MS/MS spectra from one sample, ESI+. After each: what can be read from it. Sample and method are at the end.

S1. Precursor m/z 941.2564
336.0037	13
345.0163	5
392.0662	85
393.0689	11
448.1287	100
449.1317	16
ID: No annotation. Eluted at 5.3 min.

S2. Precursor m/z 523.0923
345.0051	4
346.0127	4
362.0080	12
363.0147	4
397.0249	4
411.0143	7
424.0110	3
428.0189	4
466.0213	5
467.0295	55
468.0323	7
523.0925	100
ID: Not annotated. Eluted at 5.4 min.

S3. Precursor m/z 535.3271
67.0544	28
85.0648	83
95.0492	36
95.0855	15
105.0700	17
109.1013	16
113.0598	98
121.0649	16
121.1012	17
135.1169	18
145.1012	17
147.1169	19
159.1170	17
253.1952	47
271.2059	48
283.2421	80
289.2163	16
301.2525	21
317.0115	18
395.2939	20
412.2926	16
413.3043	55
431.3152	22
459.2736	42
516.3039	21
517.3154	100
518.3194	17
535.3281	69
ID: Composition C30H47O8+; not identified further. (p = 0.99). Eluted at 5.4 min.
Assigned peaks: 67.0544 = C5H7+ | 85.0648 = C5H9O+ | 95.0492 = C6H7O+ | 95.0855 = C7H11+ | 105.0700 = C8H9+ | 109.1013 = C8H13+ | 113.0598 = C6H9O2+ | 121.0649 = C8H9O+ | 135.1169 = C10H15+ | 145.1012 = C11H13+ | 147.1169 = C11H15+ | 159.1170 = C12H15+ | 253.1952 = C19H25+ | 271.2059 = C19H27O+ | 283.2421 = C21H31+ | 289.2163 = C19H29O2+ | 301.2525 = C21H33O+ | 395.2939 = C27H39O2+ loss of C3H8O6 | 413.3043 = C27H41O3+ loss of C3H6O5 | 431.3152 = C27H43O4+ loss of C3H4O4 | 459.2736 = C27H39O6+ loss of C3H8O2 | 517.3154 = C30H45O7+ loss of H2O | 535.3281 = precursor

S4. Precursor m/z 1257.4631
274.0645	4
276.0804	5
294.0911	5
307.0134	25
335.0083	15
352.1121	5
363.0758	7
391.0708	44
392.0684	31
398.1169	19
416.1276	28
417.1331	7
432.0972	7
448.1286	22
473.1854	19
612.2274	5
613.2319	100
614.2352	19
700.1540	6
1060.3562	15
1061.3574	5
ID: Not annotated. Eluted at 5.4 min.

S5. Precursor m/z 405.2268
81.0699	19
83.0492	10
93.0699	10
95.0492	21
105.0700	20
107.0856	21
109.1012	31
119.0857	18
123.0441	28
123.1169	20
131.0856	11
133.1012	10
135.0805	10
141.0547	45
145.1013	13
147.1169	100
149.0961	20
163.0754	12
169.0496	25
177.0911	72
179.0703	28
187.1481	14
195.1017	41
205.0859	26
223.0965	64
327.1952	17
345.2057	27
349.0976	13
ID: Ion C23H33O6+, likely [M+H]+ of C23H32O6; structure open. (p = 0.93). Eluted at 5.5 min.
Assigned peaks: 81.0699 = C6H9+ | 83.0492 = C5H7O+ | 93.0699 = C7H9+ | 95.0492 = C6H7O+ | 105.0700 = C8H9+ | 107.0856 = C8H11+ | 109.1012 = C8H13+ | 119.0857 = C9H11+ | 123.0441 = C7H7O2+ | 123.1169 = C9H15+ | 131.0856 = C10H11+ | 133.1012 = C10H13+ | 135.0805 = C9H11O+ | 141.0547 = C7H9O3+ | 145.1013 = C11H13+ | 147.1169 = C11H15+ | 149.0961 = C10H13O+ | 163.0754 = C10H11O2+ | 169.0496 = C8H9O4+ | 177.0911 = C11H13O2+ | 179.0703 = C10H11O3+ | 187.1481 = C14H19+ | 195.1017 = C11H15O3+ | 205.0859 = C12H13O3+ | 223.0965 = C12H15O4+ loss of C11H18O2 | 327.1952 = C21H27O3+ loss of C2H6O3 | 345.2057 = C21H29O4+ loss of C2H4O2

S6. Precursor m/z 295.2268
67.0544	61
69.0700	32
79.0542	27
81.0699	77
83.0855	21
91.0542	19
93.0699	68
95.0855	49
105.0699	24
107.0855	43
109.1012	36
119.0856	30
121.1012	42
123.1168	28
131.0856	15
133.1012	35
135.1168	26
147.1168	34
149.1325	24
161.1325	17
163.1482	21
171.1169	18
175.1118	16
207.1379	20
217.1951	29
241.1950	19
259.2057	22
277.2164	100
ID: Composition C18H31O3+; not identified further. (p = 1.00). Eluted at 5.4 min.
Assigned peaks: 67.0544 = C5H7+ | 69.0700 = C5H9+ | 79.0542 = C6H7+ | 81.0699 = C6H9+ | 83.0855 = C6H11+ | 91.0542 = C7H7+ | 93.0699 = C7H9+ | 95.0855 = C7H11+ | 105.0699 = C8H9+ loss of C10H22O3 | 107.0855 = C8H11+ loss of C10H20O3 | 109.1012 = C8H13+ loss of C10H18O3 | 119.0856 = C9H11+ loss of C9H20O3 | 123.1168 = C9H15+ loss of C9H16O3 | 131.0856 = C10H11+ loss of C8H20O3 | 133.1012 = C10H13+ loss of C8H18O3 | 135.1168 = C10H15+ loss of C8H16O3 | 147.1168 = C11H15+ loss of C7H16O3 | 149.1325 = C11H17+ loss of C7H14O3 | 161.1325 = C12H17+ loss of C6H14O3 | 163.1482 = C12H19+ loss of C6H12O3 | 207.1379 = C13H19O2+ loss of C5H12O | 217.1951 = C16H25+ loss of C2H6O3 | 241.1950 = C18H25+ loss of 3 H2O | 259.2057 = C18H27O+ loss of 2 H2O | 277.2164 = C18H29O2+ loss of H2O

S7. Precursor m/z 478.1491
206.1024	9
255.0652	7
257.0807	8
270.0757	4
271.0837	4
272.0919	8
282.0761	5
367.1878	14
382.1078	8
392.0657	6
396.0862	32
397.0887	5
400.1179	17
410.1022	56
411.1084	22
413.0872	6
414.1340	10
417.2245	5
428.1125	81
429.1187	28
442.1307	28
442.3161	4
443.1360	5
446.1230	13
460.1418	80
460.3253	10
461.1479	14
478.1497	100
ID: Ion C26H24NO8+, likely [M+H]+ of C26H23NO8; structure open. (p = 0.96). Eluted at 5.4 min.
Assigned peaks: 255.0652 = C15H11O4+ | 257.0807 = C15H13O4+ | 270.0757 = C15H12NO4+ | 272.0919 = C15H14NO4+ | 282.0761 = C16H12NO4+ loss of C10H12O4 | 382.1078 = C24H16NO4+ loss of C2H8O4 | 396.0862 = C24H14NO5+ loss of C2H10O3 | 400.1179 = C24H18NO5+ loss of C2H6O3 | 410.1022 = C25H16NO5+ loss of CH8O3 | 414.1340 = C25H20NO5+ loss of CH2O2 + H2O | 428.1125 = C25H18NO6+ loss of CH6O2 | 446.1230 = C25H20NO7+ loss of CH4O | 478.1497 = precursor

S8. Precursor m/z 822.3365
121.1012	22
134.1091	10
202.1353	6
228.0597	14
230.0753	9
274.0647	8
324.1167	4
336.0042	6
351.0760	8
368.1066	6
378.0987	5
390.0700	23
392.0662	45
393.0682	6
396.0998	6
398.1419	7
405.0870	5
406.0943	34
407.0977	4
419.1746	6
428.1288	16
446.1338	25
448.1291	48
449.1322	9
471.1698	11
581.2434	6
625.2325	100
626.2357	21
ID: No confident match or formula. Eluted at 5.5 min.

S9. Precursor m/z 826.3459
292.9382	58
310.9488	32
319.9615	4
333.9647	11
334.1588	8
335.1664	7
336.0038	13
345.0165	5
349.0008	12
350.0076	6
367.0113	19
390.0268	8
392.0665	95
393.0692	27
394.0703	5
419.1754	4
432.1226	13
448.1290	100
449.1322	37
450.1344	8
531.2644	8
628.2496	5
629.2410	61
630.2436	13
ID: Unknown. Eluted at 5.5 min.

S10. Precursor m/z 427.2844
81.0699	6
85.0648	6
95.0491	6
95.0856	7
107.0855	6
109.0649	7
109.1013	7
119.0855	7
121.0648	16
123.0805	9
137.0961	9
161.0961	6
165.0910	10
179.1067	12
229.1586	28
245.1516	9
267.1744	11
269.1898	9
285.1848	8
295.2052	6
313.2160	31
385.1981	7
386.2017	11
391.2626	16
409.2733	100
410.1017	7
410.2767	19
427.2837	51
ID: Composition C27H39O4+; not identified further. (p = 1.00). Eluted at 5.4 min.
Assigned peaks: 81.0699 = C6H9+ | 85.0648 = C5H9O+ | 95.0491 = C6H7O+ | 95.0856 = C7H11+ | 107.0855 = C8H11+ | 109.0649 = C7H9O+ | 109.1013 = C8H13+ | 119.0855 = C9H11+ | 121.0648 = C8H9O+ | 123.0805 = C8H11O+ | 137.0961 = C9H13O+ | 161.0961 = C11H13O+ | 165.0910 = C10H13O2+ | 179.1067 = C11H15O2+ | 229.1586 = C16H21O+ loss of C11H18O3 | 267.1744 = C19H23O+ loss of C8H16O3 | 269.1898 = C19H25O+ loss of C8H14O3 | 285.1848 = C19H25O2+ loss of C8H14O2 | 295.2052 = C21H27O+ loss of C6H12O3 | 313.2160 = C21H29O2+ loss of C6H10O2 | 391.2626 = C27H35O2+ loss of 2 H2O | 409.2733 = C27H37O3+ loss of H2O | 427.2837 = precursor

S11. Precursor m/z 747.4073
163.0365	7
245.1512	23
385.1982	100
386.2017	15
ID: Composition C42H60NaO10+; not identified further. (p = 0.97). Eluted at 5.4 min.
Assigned peaks: 163.0365 = C7H8NaO3+ | 245.1512 = C14H22NaO2+ | 385.1982 = C21H30NaO5+

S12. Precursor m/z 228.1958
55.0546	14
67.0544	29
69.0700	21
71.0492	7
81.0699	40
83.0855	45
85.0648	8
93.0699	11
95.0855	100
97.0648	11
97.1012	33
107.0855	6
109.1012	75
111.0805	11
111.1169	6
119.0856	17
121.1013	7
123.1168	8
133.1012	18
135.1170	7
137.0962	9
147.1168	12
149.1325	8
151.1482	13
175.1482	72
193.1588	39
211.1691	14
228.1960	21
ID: Composition C13H26NO2+; not identified further. (p = 1.00). Eluted at 5.5 min.
Assigned peaks: 55.0546 = C4H7+ loss of C9H19NO2 | 67.0544 = C5H7+ loss of C8H19NO2 | 69.0700 = C5H9+ loss of C8H17NO2 | 71.0492 = C4H7O+ loss of C9H19NO | 81.0699 = C6H9+ loss of C7H17NO2 | 83.0855 = C6H11+ loss of C7H15NO2 | 85.0648 = C5H9O+ loss of C8H17NO | 93.0699 = C7H9+ loss of C6H17NO2 | 95.0855 = C7H11+ loss of C6H15NO2 | 97.0648 = C6H9O+ loss of C7H17NO | 97.1012 = C7H13+ loss of C6H13NO2 | 107.0855 = C8H11+ loss of C5H15NO2 | 109.1012 = C8H13+ loss of C5H13NO2 | 111.0805 = C7H11O+ loss of C6H15NO | 111.1169 = C8H15+ loss of C5H11NO2 | 119.0856 = C9H11+ loss of C4H15NO2 | 123.1168 = C9H15+ loss of C4H11NO2 | 133.1012 = C10H13+ loss of C3H13NO2 | 135.1170 = C10H15+ loss of C3H11NO2 | 147.1168 = C11H15+ loss of C2H11NO2 | 149.1325 = C11H17+ loss of C2H9NO2 | 151.1482 = C11H19+ loss of C2H7NO2 | 175.1482 = C13H19+ loss of 2 H2O + NH3 | 193.1588 = C13H21O+ loss of H2O + NH3 | 211.1691 = C13H23O2+ loss of NH3 | 228.1960 = precursor

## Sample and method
Species: Alternaria
Acquired on: Q Exactive
Material: fungal culture extract
Extract: ethyl acetate
Time: 3 weeks
Method: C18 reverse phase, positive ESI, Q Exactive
Project: Chemical and Genetic Fungal Diversity
Repository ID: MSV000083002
